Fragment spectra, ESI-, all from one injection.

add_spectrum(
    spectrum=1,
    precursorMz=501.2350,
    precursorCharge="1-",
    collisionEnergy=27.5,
    ions={89.0245: (100, "C3H5O3-"), 59.0139: (67, "C2H3O2-"), 149.0457: (64, "C5H9O5-"), 71.0139: (51, "C3H3O2-"), 101.0245: (43, "C4H5O3-"), 99.0089: (24, "C4H3O3-"), 131.0352: (17, "C5H7O4-"), 73.0295: (16, "C3H5O2-"), 191.0562: (16, "C7H11O6-"), 193.0659: (11, "C14H9O-")}
)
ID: C24H37O11-; most likely C24H38O11 as [M-H]-. No structure assigned. Confidence 0.99.
Chance of each structure for C24H38O11 [M-H]-: 3-Oxo-alpha-ionol 9-[apiosyl-(1->6)-glucoside], CC1=CC(=O)CC(C)(C)C1C=CC(C)OC1OC(COC2OCC(O)(CO)C2O)C(O)C(O)C1O, p=0.09; CC(=O)C=CC1=C(C)CC(OC2OC(COC3OCC(O)(CO)C3O)C(O)C(O)C2O)CC1(C)C, p=0.09; something else, p=0.82

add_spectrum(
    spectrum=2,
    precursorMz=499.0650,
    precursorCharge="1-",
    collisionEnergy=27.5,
    ions={463.0889: (100, "C21H19O12-"), 61.9883: 92, 300.0276: (41, "C15H8O7-•"), 317.0309: (34, "C15H9O8-"), 59.0138: (31, "C2H3O2-"), 71.0138: (31, "C3H3O2-"), 101.0245: (30, "C4H5O3-"), 178.9984: 25, 271.0257: 25, 151.0036: 24}
)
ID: The ion is C21H20ClO12-. Confidence 0.99.

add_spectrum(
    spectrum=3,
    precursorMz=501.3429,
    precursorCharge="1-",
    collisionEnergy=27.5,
    ions={501.3454: (100, "C27H49O8- (precursor)"), 125.0972: (80, "C8H13O-"), 187.0976: (60, "C9H15O4-"), 331.2489: (15, "C18H35O5-"), 313.2381: 14, 97.0659: (12, "C6H9O-"), 61.9883: 9, 123.0817: (8, "C8H11O-"), 59.0138: (7, "C2H3O2-"), 57.0346: (5, "C3H5O-")}
)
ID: The ion is C27H49O8-. Likely class: Fatty Acyls. Confidence 0.99.

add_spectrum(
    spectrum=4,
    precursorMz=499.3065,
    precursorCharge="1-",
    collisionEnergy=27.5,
    ions={201.1285: (100, "C14H17O-"), 245.1182: (93, "C15H17O3-"), 271.1915: (63, "C15H27O4-"), 499.3076: (38, "C30H43O6- (precursor)"), 227.1078: (38, "C15H15O2-"), 186.1049: (25, "C13H14O-•"), 185.0969: (14, "C13H13O-"), 173.0607: (13, "C11H9O2-"), 219.1393: (10, "C14H19O2-"), 183.1176: (9, "C14H15-")}
)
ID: The ion is C30H43O6-. Likely class: Prenol lipids. Confidence 0.99.

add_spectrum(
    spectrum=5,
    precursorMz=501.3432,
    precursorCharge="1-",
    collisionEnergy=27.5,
    ions={501.3439: (100, "C27H49O8- (precursor)"), 125.0973: (44, "C8H13O-"), 187.0976: (19, "C9H15O4-"), 331.2490: (14, "C18H35O5-"), 173.1182: (9, "C9H17O3-"), 97.0660: (8, "C6H9O-"), 327.2175: (6, "C18H31O5-"), 309.2072: (5, "C18H29O4-"), 313.2380: 5, 123.0816: (5, "C8H11O-")}
)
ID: C27H49O8-; most likely C27H50O8 as [M-H]-. No structure assigned. Likely class: Fatty Acyls. Confidence 0.99.

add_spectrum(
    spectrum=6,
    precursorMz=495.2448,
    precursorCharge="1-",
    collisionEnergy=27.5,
    ions={435.2236: (100, "C20H35O10-"), 61.9883: 91, 59.0138: (80, "C2H3O2-"), 71.0138: (70, "C3H3O2-"), 289.1657: (67, "C14H25O6-"), 101.0244: (59, "C4H5O3-"), 85.0295: (36, "C4H5O2-"), 73.0295: (32, "C3H5O2-"), 153.0558: (30, "C8H9O3-"), 113.0245: (30, "C5H5O3-")}
)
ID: The ion is C22H39O12-. Confidence 1.00.

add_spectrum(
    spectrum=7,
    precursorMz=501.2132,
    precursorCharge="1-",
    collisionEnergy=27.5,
    ions={289.0717: (100, "C15H13O6-"), 501.2130: (57, "C27H33O9- (precursor)"), 245.0818: (23, "C14H13O4-"), 109.0295: (22, "C6H5O2-"), 61.9883: 22, 125.0245: (18, "C6H5O3-"), 203.0713: (16, "C12H11O3-"), 137.0244: (16, "C7H5O3-"), 123.0453: (14, "C7H7O2-"), 111.0089: (14, "C5H3O3-")}
)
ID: The ion is C27H33O9-. Confidence 0.96.

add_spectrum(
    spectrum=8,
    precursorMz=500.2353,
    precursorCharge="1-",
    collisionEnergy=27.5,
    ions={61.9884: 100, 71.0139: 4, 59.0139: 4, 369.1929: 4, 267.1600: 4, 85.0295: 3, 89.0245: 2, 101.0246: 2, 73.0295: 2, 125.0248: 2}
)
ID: Level 4: C20H38NO13-.

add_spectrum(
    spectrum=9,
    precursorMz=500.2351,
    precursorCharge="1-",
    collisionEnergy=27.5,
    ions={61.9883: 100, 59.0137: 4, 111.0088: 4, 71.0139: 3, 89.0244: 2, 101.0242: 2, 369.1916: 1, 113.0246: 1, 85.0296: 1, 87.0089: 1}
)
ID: Precursor ion composition C20H38NO13-; no structure assigned.

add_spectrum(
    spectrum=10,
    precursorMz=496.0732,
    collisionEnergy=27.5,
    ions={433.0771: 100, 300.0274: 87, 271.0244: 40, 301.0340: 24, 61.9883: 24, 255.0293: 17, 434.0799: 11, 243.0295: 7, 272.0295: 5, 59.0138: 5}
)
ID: Not annotated.

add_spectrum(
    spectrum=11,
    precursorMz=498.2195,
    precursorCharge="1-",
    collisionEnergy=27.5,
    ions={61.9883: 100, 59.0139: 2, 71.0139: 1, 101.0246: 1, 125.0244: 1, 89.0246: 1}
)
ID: The ion is best explained as C20H36NO13-.

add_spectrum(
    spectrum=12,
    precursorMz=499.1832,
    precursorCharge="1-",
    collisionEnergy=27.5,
    ions={193.0871: (100, "C11H13O3-"), 57.0345: (81, "C3H5O-"), 178.0638: (71, "C10H10O3-•"), 163.0402: (67, "C9H7O3-"), 99.0453: (40, "C5H7O2-"), 61.9884: 35, 125.0247: (24, "C6H5O3-"), 101.0245: (23, "C4H5O3-"), 71.0139: (16, "C3H3O2-"), 59.0138: (15, "C2H3O2-")}
)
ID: The ion is C23H31O12-. Confidence 1.00.

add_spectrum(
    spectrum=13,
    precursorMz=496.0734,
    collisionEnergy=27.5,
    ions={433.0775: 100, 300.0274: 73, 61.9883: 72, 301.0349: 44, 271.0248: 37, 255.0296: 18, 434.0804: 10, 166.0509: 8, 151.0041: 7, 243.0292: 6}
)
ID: Unassigned.

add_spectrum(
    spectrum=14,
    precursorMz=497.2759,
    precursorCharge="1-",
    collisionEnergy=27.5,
    ions={497.2753: (100, "C26H41O9- (precursor)"), 335.2228: (39, "C20H31O4-"), 59.0138: (20, "C2H3O2-"), 71.0139: (17, "C3H3O2-"), 101.0245: (10, "C4H5O3-"), 85.0295: (9, "C4H5O2-"), 89.0244: (6, "C3H5O3-"), 113.0246: (6, "C5H5O3-"), 229.1595: (5, "C16H21O-"), 135.0816: (5, "C9H11O-")}
)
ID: C26H41O9-; most likely C26H42O9 as [M-H]-. No structure assigned. Likely class: Prenol lipids. Confidence 0.93.

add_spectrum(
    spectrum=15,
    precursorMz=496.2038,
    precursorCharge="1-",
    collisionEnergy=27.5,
    ions={61.9883: 100, 71.0139: (12, "C3H3O2-"), 59.0139: (10, "C2H3O2-"), 101.0245: (9, "C4H5O3-"), 89.0245: (6, "C3H5O3-"), 110.0247: (5, "C5H4NO2-"), 113.0245: (4, "C5H5O3-"), 85.0294: 4, 342.0692: 3, 108.0217: 3}
)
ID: Level 4: C20H34NO13-.

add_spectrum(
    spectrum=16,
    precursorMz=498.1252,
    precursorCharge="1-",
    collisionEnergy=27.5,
    ions={61.9884: 100, 273.0771: (9, "C15H13O5-"), 167.0350: (5, "C8H7O4-"), 123.0455: 2, 435.1304: 1, 59.0138: 1, 125.0246: 1, 71.0139: 1, 89.0246: 1}
)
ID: Precursor ion composition C21H24NO13-; no structure assigned.

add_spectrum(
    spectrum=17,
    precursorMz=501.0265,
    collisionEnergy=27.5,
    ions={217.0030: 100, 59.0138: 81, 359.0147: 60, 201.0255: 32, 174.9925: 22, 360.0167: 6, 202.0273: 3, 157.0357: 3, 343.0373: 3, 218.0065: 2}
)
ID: No annotation.

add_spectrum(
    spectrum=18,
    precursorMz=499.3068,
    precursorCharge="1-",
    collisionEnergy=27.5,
    ions={499.3067: (100, "C30H43O6- (precursor)"), 57.0345: (9, "C3H5O-"), 73.0294: (7, "C3H5O2-"), 255.1606: (6, "C14H23O4-"), 199.1493: (4, "C15H19-"), 425.2709: (4, "C27H37O4-"), 255.1381: 3, 313.1815: (3, "C20H25O3-"), 183.1177: (2, "C14H15-"), 229.1229: 1}
)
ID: The ion is C30H43O6-. Confidence 1.00.

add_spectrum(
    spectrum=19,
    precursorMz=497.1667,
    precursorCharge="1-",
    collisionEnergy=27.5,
    ions={497.1665: (100, "C23H29O12- (precursor)"), 168.0064: (61, "C7H4O5-•"), 125.0245: (52, "C6H5O3-"), 149.9959: 28, 124.0166: (21, "C6H4O3-•"), 123.0088: 7, 169.0137: (6, "C7H5O5-"), 151.0034: 3, 97.0295: (3, "C5H5O2-"), 137.0244: 3}
)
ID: Level 3: C23H30O12 | [M-H]- | cypellocarpin A or isomer | CC(C)(O)C1CC=C(C(=O)OCC2OC(Oc3cc(C(=O)O)cc(O)c3O)C(O)C(O)C2O)CC1. (Phenylpropanoids and polyketides / Tannins).

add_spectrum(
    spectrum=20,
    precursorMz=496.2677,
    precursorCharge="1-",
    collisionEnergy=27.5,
    ions={152.9959: (100, "C3H6O5P-"), 78.9591: (64, "O3P-"), 409.2359: (39, "C19H38O7P-"), 496.2686: (6, "C22H43NO9P- (precursor)"), 96.9696: (5, "H2O4P-"), 410.2402: 4, 171.0064: 2, 255.2334: (2, "C16H31O2-"), 433.2367: 2, 150.9804: 2}
)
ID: C22H44NO9P, seen as [M-H]-: LPS 16:0. Belongs to lysophosphatidylserine.

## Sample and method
Source given for the study: Laurus nobilis
MS platform: Q Exactive
Study: Reference metabolome of Laurus nobilis, several tissues, redundant spectra removed
